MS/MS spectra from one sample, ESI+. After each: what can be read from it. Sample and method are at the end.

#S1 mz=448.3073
109.104 / 0.06
119.086 / 0.09 = C9H11+
129.078 / 0.07
133.099 / 0.06
143.085 / 0.09 = C11H11+
147.116 / 0.08 = C11H15+
158.078 / 0.06
171.116 / 0.06 = C13H15+
173.135 / 0.08
175.152 / 0.07
183.118 / 0.10 = C14H15+
185.130 / 0.07
187.144 / 0.09
209.131 / 0.10
211.147 / 0.09 = C16H19+
213.163 / 0.08 = C16H21+
215.182 / 0.08
225.165 / 0.06 = C17H21+
227.142 / 0.07 = C16H19O+
227.175 / 0.18
319.241 / 0.13 = C24H31+
337.253 / 0.23 = C24H33O+
412.285 / 1.00 = C26H38NO3+ loss of 2 H2O
413.287 / 0.26
414.293 / 0.07
430.294 / 0.40 = C26H40NO4+ loss of H2O
431.292 / 0.16
448.310 / 0.12 = C26H42NO5+ precursor
ID: Composition C26H42NO5+; not identified further. Likely class: Steroids and steroid derivatives. Confidence 1.00. RT = 5.6 min

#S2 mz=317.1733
105.033 / 0.06 = C7H5O+
106.038 / 0.02
145.101 / 0.02 = C11H13+
149.060 / 0.29 = C9H9O2+
150.064 / 0.05
171.115 / 0.03
179.146 / 0.02
205.056 / 0.03
211.167 / 0.02
245.226 / 0.03
245.807 / 0.03
263.236 / 0.03
299.167 / 0.03
301.171 / 0.02
302.218 / 0.02
315.155 / 0.08
317.173 / 1.00 = C17H26NaO4+ precursor
ID: Composition C17H26NaO4+; not identified further. This ion alone may not settle the call. Confidence 0.94. RT = 6.6 min

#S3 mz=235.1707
123.044 / 0.01 = C7H7O2+
163.075 / 0.01 = C10H11O2+ loss of C5H12
179.107 / 0.11 = C11H15O2+ from *c1cc(C=O)cc(C(C)(C)C)c1O
180.109 / 0.01
219.135 / 0.01
235.171 / 1.00 = C15H23O2+ precursor
ID: Best structure, with high confidence: 3,5-Ditert-butyl-4-hydroxybenzaldehyde, CC(C)(C)c1cc(C=O)cc(C(C)(C)C)c1O (C15H22O2, [M+H]+). Confidence 0.91. RT = 7.5 min.
Candidates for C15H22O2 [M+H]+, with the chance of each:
- 3,5-Ditert-butyl-4-hydroxybenzaldehyde, CC(C)(C)c1cc(C=O)cc(C(C)(C)C)c1O, p=91%
- 3,5-Di-tert-butylsalicylaldehyde, CC(C)(C)c1cc(C=O)c(O)c(C(C)(C)C)c1, p=5%
- other, p=4%

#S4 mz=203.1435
105.068 / 0.02
107.087 / 0.03 = C8H11+ loss of C6H8O
119.084 / 0.04
120.090 / 0.02
131.087 / 0.04 = C10H11+ loss of C4H8O
133.101 / 0.03 = C10H13+ loss of C4H6O
141.069 / 0.05 = C11H9+ loss of C3H10O
142.079 / 0.07
143.087 / 0.06 = C11H11+ loss of C3H8O
145.064 / 0.08 = C10H9O+ loss of C4H10
154.077 / 0.02
155.086 / 0.24 = C12H11+ loss of C2H8O
156.092 / 0.07
157.100 / 0.07
159.117 / 0.04 = C12H15+ loss of C2H4O
160.086 / 0.04
161.095 / 0.06 = C11H13O+ loss of C3H6
161.132 / 0.02 = C12H17+ loss of C2H2O
163.019 / 0.02
169.098 / 0.04
170.109 / 0.42
171.112 / 0.10
173.096 / 0.04 = C12H13O+ loss of C2H6
174.104 / 0.04
185.132 / 0.23 = C14H17+ loss of H2O
186.140 / 0.04
187.150 / 0.03
203.143 / 1.00 = C14H19O+ precursor
ID: Composition C14H19O+; not identified further. Confidence 1.00. RT = 7.5 min

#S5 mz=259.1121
99.043 / 0.15
105.033 / 0.48 = C7H5O+
106.035 / 0.11
111.116 / 0.09
127.040 / 0.15
137.130 / 0.09
152.059 / 0.10
153.069 / 0.28 = C12H9+
154.071 / 0.04
179.059 / 0.05
181.065 / 0.49 = C13H9O+ loss of C6H6
182.112 / 0.05
188.082 / 0.06
219.069 / 0.06
239.193 / 0.04
239.236 / 0.12
257.151 / 0.06
257.189 / 0.04
257.247 / 0.05
259.113 / 1.00 = C19H15O+ precursor
ID: C19H15O+; most likely C19H14O as [M+H]+. No structure assigned. Likely class: Benzene and substituted derivatives. Confidence 0.92. RT = 7.9 min.
Candidates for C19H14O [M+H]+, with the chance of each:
- O=C(c1ccccc1)c1ccc(-c2ccccc2)cc1, p=42%
- O=C(c1ccccc1)c1ccc2c3c(cccc13)CC2, p=3%
- other, p=55%

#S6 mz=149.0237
61.928 / 0.05
93.038 / 0.05
105.034 / 0.09 = C7H5O+ loss of CO2
121.027 / 0.10 = C7H5O2+ loss of CO
122.035 / 0.04
149.023 / 1.00 = C8H5O3+ precursor
ID: Composition C8H5O3+; not identified further. Confidence 1.00. RT = 8.0 min

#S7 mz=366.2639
81.988 / 0.08
91.057 / 0.06
96.045 / 0.12 = C5H6NO+
107.081 / 0.10
111.044 / 0.09 = C6H7O2+
120.081 / 0.13 = C8H10N+
121.100 / 0.14
125.061 / 0.08 = C7H9O2+
131.089 / 0.06
132.080 / 0.07
134.094 / 0.08
148.112 / 0.21 = C10H14N+
149.097 / 0.18 = C10H13O+
156.177 / 0.10
157.102 / 0.08 = C12H13+
158.094 / 0.09
166.123 / 0.15 = C10H16NO+
167.108 / 0.23 = C10H15O2+
168.110 / 0.08
176.107 / 0.38 = C11H14NO+
194.118 / 1.00 = C11H16NO2+
195.121 / 0.15
212.129 / 0.86 = C11H18NO3+
213.131 / 0.19
254.135 / 0.17
256.300 / 0.12
324.251 / 0.27
325.257 / 0.07
ID: C21H36NO4+; most likely C21H35NO4 as [M+H]+. No structure assigned. Confidence 0.96. RT = 8.7 min

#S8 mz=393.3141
107.084 / 0.07
142.077 / 0.08
149.024 / 0.12
157.101 / 0.18 = C12H13+
159.120 / 0.08
175.110 / 0.13
197.131 / 0.05
209.132 / 0.08 = C16H17+
210.141 / 0.07
221.133 / 0.11 = C17H17+
222.136 / 0.06
223.150 / 0.07 = C17H19+
234.134 / 0.08
235.149 / 0.10 = C18H19+
237.151 / 0.05
247.155 / 0.06
249.163 / 0.22 = C19H21+
250.172 / 0.34
251.178 / 0.11
267.173 / 0.08
305.229 / 0.08 = C23H29+ loss of C5H12O
311.182 / 0.06
374.299 / 0.07
375.304 / 1.00 = C28H39+ loss of H2O
375.363 / 0.05
376.308 / 0.39
377.308 / 0.09
393.315 / 0.09 = C28H41O+ precursor
ID: Composition C28H41O+; not identified further. Confidence 0.95. RT = 9.1 min

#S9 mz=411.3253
125.133 / 0.42 = C9H17+
133.099 / 0.25
139.075 / 0.30 = C8H11O2+
143.087 / 0.23 = C11H11+
145.101 / 0.29 = C11H13+
157.102 / 0.34 = C12H13+
159.118 / 0.41 = C12H15+
171.121 / 0.26
196.123 / 0.30
199.150 / 0.27 = C15H19+
209.133 / 0.25 = C16H17+
211.148 / 0.35 = C16H19+
249.166 / 0.27
265.197 / 0.27 = C20H25+
267.175 / 0.27 = C19H23O+
269.191 / 0.44 = C19H25O+
270.197 / 0.29
275.186 / 0.28
283.243 / 0.27 = C21H31+
287.196 / 0.28
305.227 / 0.25
365.316 / 0.28
375.313 / 0.34
391.323 / 0.24
392.332 / 0.25
393.316 / 1.00 = C28H41O+ loss of H2O
395.318 / 0.34
411.326 / 0.78 = C28H43O2+ precursor
ID: Composition C28H43O2+; not identified further. Likely class: Steroids and steroid derivatives. Confidence 0.93. RT = 9.2 min

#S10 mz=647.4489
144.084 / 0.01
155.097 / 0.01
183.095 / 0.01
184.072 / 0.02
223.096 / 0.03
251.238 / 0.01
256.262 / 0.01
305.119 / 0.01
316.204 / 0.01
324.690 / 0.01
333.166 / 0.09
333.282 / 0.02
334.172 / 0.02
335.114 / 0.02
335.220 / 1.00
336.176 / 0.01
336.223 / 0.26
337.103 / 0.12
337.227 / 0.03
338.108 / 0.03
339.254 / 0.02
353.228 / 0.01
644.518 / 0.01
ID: Composition C36H64NaO8+; not identified further. Confidence 0.98. RT = 9.4 min

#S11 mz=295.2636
95.084 / 0.07
99.042 / 0.04
109.100 / 0.07 = C8H13+
122.095 / 0.04
126.092 / 0.06
135.113 / 0.04
139.113 / 0.05 = C9H15O+
141.156 / 0.04
155.107 / 0.49 = C9H15O2+
167.105 / 0.04
173.124 / 0.05
181.156 / 0.06
209.149 / 0.05
221.117 / 0.06
223.201 / 0.05
225.188 / 0.04
233.208 / 0.05
237.222 / 0.14 = C16H29O+ loss of C3H6O
239.239 / 0.08 = C16H31O+ loss of C3H4O
247.156 / 0.05
257.247 / 0.62 = C16H33O2+ loss of C3H2
275.254 / 0.10
277.250 / 0.06
279.159 / 0.04
293.173 / 0.06
293.204 / 0.06
293.245 / 0.18
295.263 / 1.00 = C19H35O2+ precursor
ID: Composition C19H35O2+; not identified further. Confidence 0.96. RT = 9.6 min

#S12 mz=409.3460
109.100 / 0.04
124.119 / 0.03
145.099 / 0.03
157.100 / 0.06 = C12H13+
158.112 / 0.03
173.095 / 0.07
181.102 / 0.05 = C14H13+
183.115 / 0.06
184.072 / 0.03
184.120 / 0.03
191.105 / 0.04
192.111 / 0.03
195.116 / 0.09 = C15H15+
196.120 / 0.08
197.131 / 0.04
208.124 / 0.04
209.133 / 0.09 = C16H17+
211.148 / 0.08 = C16H19+
223.146 / 0.07
235.147 / 0.10
237.164 / 0.05 = C18H21+
249.162 / 0.03
250.172 / 0.21
391.335 / 1.00 = C29H43+ loss of H2O
392.338 / 0.27
393.342 / 0.08
407.275 / 0.05
409.344 / 0.09 = C29H45O+ precursor
ID: Composition C29H45O+; not identified further. Likely class: Steroids and steroid derivatives. Confidence 0.97. RT = 9.8 min

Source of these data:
Organism: Tunicata
Instrument: Bruker Maxis qTOF
Preparation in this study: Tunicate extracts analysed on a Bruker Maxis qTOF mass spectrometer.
Material: tunicate extract
Setting: South Africa marine collection
Method: Bruker Maxis qTOF
Title: South African Tunicate Collection
